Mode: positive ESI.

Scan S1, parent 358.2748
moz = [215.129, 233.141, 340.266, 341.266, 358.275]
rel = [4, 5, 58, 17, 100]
ion = ["", "", "C23H34NO+ (H2O lost)", "", "C23H36NO2+ precursor"]
Which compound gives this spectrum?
The ion is C23H36NO2+. Eluted at 485 s.
Ranked candidates for C23H35NO2 [M+H]+: 2-(12-hydroxy-12-methyltridecyl)-1H-quinolin-4-one, CC(C)(O)CCCCCCCCCCCc1cc(=O)c2ccccc2[nH]1 0.11; other 0.89

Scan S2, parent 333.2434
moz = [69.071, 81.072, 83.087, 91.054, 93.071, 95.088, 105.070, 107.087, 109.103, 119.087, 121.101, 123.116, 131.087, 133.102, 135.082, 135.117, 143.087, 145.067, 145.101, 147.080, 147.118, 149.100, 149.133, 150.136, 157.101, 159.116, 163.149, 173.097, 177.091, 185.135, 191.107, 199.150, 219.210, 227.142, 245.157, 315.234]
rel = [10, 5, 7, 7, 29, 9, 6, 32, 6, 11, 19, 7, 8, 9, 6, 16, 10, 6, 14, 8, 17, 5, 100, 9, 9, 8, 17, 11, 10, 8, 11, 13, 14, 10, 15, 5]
ion = ["C5H9+", "", "C6H11+", "C7H7+", "C7H9+", "", "C8H9+", "C8H11+", "C8H13+", "C9H11+", "C9H13+", "", "C10H11+", "C10H13+", "C9H11O+", "C10H15+", "C11H11+", "C10H9O+", "", "", "C11H15+", "", "C11H17+", "", "", "", "C12H19+", "C12H13O+", "", "C14H17+", "C12H15O2+", "C15H19+", "", "", "C16H21O2+ (C5H12O lost)", "C21H31O2+ (H2O lost)"]
What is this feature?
The ion is C21H33O3+. Eluted at 485 s.
Ranked candidates for C21H32O3 [M+H]+: Demethylincisterol A3, CC(C)C(C)C=CC(C)C1CCC2C3=CC(=O)OC3(O)CCC21C 0.32; Fusariumin C, CCC(C)C(C)C=CC(C)C1CCC2=C(C(=O)O)C(=O)CCC21C 0.05; other 0.63

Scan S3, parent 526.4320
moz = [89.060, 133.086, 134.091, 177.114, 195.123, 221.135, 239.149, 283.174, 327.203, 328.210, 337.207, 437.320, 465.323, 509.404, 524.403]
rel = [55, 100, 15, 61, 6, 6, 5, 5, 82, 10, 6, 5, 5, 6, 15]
ion = ["", "", "", "", "", "", "C10H23O6+", "", "C14H31O8+", "", "", "", "", "", ""]
What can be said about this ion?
C27H60NO8+; most likely C27H56O8 as [M+NH4]+. No structure assigned. Likely class: Organooxygen compounds. Eluted at 486 s.
Ranked candidates for C27H56O8 [M+NH4]+: CCCCCCCCCCCCCOCCOCCOCCOCCOCCOCCOCCO 0.19; CCCCCCCCCCCC(C)OCCOCCOCCOCCOCCOCCOCCO (in silico) 0.10; other 0.71

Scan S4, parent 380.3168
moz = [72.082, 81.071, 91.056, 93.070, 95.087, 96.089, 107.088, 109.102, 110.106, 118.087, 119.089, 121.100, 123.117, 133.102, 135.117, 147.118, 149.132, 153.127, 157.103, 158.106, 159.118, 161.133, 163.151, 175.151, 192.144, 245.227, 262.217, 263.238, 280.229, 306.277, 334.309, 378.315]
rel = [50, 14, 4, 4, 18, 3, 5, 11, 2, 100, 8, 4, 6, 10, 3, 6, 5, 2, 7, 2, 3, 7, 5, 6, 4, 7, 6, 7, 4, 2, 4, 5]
ion = ["C4H10N+", "C6H9+", "", "", "C7H11+", "", "", "C8H13+", "", "C5H12NO2+", "", "", "C9H15+", "C10H13+", "", "C11H15+", "", "", "C12H13+", "", "", "C12H17+", "", "", "", "C18H29+", "C17H28NO+", "C18H31O+", "", "", "", ""]
What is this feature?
C23H42NO3+; most likely C23H41NO3 as [M+H]+. No structure assigned. Likely class: Carboxylic acids and derivatives. Eluted at 500 s.

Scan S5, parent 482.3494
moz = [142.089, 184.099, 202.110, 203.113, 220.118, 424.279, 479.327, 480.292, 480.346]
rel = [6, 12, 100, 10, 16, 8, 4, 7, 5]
ion = ["", "C9H14NO3+", "C9H16NO4+", "", "C9H18NO5+", "", "", "", ""]
Annotation?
C27H48NO6+; most likely C27H47NO6 as [M+H]+. No structure assigned. Eluted at 504 s.

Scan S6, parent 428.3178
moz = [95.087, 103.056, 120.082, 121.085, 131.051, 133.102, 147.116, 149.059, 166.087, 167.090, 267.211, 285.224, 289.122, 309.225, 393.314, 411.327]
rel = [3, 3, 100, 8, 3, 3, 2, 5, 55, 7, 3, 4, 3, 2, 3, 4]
ion = ["C7H11+", "", "C8H10N+", "", "C9H7O+", "C10H13+", "", "", "C9H12NO2+", "", "", "", "", "", "", ""]
Annotation?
[M+H]+ of FA 18:2 amide of phenylalanine, C27H41NO3; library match, given at the level the spectrum supports. Compound class: N-acyl amide. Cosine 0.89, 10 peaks. Eluted at 512 s.

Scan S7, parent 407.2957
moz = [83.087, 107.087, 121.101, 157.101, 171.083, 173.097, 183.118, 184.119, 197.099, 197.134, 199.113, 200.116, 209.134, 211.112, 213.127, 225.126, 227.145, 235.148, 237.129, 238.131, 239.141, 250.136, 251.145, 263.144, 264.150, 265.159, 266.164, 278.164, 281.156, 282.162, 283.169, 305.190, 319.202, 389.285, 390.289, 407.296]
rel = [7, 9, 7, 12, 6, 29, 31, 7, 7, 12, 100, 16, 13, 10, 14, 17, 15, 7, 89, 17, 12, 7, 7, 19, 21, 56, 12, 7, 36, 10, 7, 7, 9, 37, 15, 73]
ion = ["C6H11+", "C8H11+", "C9H13+", "C12H13+", "C12H11O+", "C12H13O+", "C14H15+", "", "C14H13O+", "C15H17+", "C14H15O+", "", "C16H17+", "C15H15O+", "", "", "C16H19O+", "C18H19+", "C17H17O+", "", "", "", "C18H19O+", "C19H19O+", "", "", "", "", "C19H21O2+", "", "", "C22H25O+", "", "C28H37O+ (H2O lost)", "", "C28H39O2+ precursor"]
Which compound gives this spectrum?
The ion is C28H39O2+. Eluted at 514 s.

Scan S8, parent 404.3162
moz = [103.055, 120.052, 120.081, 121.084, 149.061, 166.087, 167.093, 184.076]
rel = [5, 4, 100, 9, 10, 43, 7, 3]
ion = ["C8H7+", "", "C8H10N+", "", "C9H9O2+", "C9H12NO2+", "", ""]
Which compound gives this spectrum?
Neutral formula C25H41NO3 ([M+H]+); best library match Phe-C16:0, SMILES CCCCCCCCCCCCCCCC(=O)NC(Cc1ccccc1)C(=O)O. The isomer FA 16:0 amide of phenylalanine fits about as well. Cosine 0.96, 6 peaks. Eluted at 529 s.

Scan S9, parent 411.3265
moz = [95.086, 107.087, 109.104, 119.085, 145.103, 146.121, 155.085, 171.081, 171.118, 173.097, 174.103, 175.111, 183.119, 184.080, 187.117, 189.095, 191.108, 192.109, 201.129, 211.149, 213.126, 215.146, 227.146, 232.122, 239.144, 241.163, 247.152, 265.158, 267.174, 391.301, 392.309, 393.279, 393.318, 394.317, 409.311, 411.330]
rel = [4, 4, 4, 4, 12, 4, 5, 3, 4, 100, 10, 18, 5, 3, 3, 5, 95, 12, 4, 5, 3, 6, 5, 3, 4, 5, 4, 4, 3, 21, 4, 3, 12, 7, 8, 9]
ion = ["", "", "", "", "C11H13+", "", "", "", "", "C12H13O+", "", "", "C14H15+", "", "", "", "C12H15O2+", "", "C14H17O+", "C16H19+", "", "C15H19O+", "C16H19O+", "", "", "", "", "", "", "", "", "", "C28H41O+ (H2O lost)", "", "", "C28H43O2+ precursor"]
Best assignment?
The ion is C28H43O2+. Likely class: Steroids and steroid derivatives. Eluted at 538 s.

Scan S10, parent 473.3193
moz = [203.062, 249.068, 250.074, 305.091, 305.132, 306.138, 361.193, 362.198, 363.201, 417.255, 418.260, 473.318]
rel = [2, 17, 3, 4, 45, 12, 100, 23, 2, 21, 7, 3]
ion = ["", "C13H14O3P+", "", "", "C17H22O3P+", "", "C21H30O3P+", "", "", "", "", "C29H46O3P+ precursor"]
Which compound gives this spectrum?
C29H46O3P+; most likely C29H45O3P as [M+H]+. No structure assigned. Likely class: Benzene and substituted derivatives. Eluted at 586 s.
Ranked candidates for C29H45O3P [M+H]+: CC(C)(C)c1ccc(OP(C)(=O)Oc2ccc(C(C)(C)C)cc2C(C)(C)C)c(C(C)(C)C)c1 0.25; bis(2,4-ditert-butylphenyl) methyl phosphite, COP(Oc1ccc(C(C)(C)C)cc1C(C)(C)C)Oc1ccc(C(C)(C)C)cc1C(C)(C)C 0.14; Cc1cc(C(C)(C)C)c(OP(O)Oc2ccc(C(C)(C)C)cc2C(C)(C)C)c(C(C)(C)C)c1 0.11; other 0.50

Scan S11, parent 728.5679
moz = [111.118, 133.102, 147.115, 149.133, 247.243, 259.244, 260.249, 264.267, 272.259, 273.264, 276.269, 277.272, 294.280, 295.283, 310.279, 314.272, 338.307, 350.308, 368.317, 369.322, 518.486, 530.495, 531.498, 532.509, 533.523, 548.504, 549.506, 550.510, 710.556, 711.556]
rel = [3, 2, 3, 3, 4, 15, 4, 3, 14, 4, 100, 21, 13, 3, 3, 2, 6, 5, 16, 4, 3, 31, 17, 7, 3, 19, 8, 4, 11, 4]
ion = ["", "", "", "", "", "C19H31+", "", "", "C16H34NO2+", "", "C19H34N+", "", "C19H36NO+", "", "", "", "C21H40NO2+", "C22H40NO2+", "C22H42NO3+", "", "", "C35H64NO2+", "C39H63+", "C35H66NO2+", "", "C35H66NO3+", "", "", "", ""]
Annotation?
Lipid HexCer 35:2;O3 (C41H77NO9, [M+H]+); chains and positions are not fixed. Eluted at 608 s.

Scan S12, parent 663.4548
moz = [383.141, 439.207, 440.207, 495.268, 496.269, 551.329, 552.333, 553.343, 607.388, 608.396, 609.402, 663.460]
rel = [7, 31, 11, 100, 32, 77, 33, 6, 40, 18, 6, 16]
ion = ["C22H24O4P+", "C26H32O4P+", "", "C30H40O4P+", "", "C34H48O4P+", "", "", "", "", "", "C42H64O4P+ precursor"]
What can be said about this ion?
Neutral formula C42H63O4P ([M+H]+); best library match Tris(2,4-di-tert-butylphenyl)phosphate, SMILES CC(C)(C)c1ccc(OP(=O)(Oc2ccc(C(C)(C)C)cc2C(C)(C)C)Oc2ccc(C(C)(C)C)cc2C(C)(C)C)c(C(C)(C)C)c1. Compound class: Organic phosphoric acids and derivatives. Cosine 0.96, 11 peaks. Eluted at 706 s.

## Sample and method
Source given for the study: food metagenome
Mass spectrometer: maXis
Preparation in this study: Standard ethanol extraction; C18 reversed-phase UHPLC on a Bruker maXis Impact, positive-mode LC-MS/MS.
Run details: method: C18 RP-UHPLC, positive mode, maXis Impact; extract: ethanol; material: Truffle & Salt
Dataset: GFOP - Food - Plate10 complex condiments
Keywords: Global FoodOmics, GFOP, food, complex, condiment, metabolome
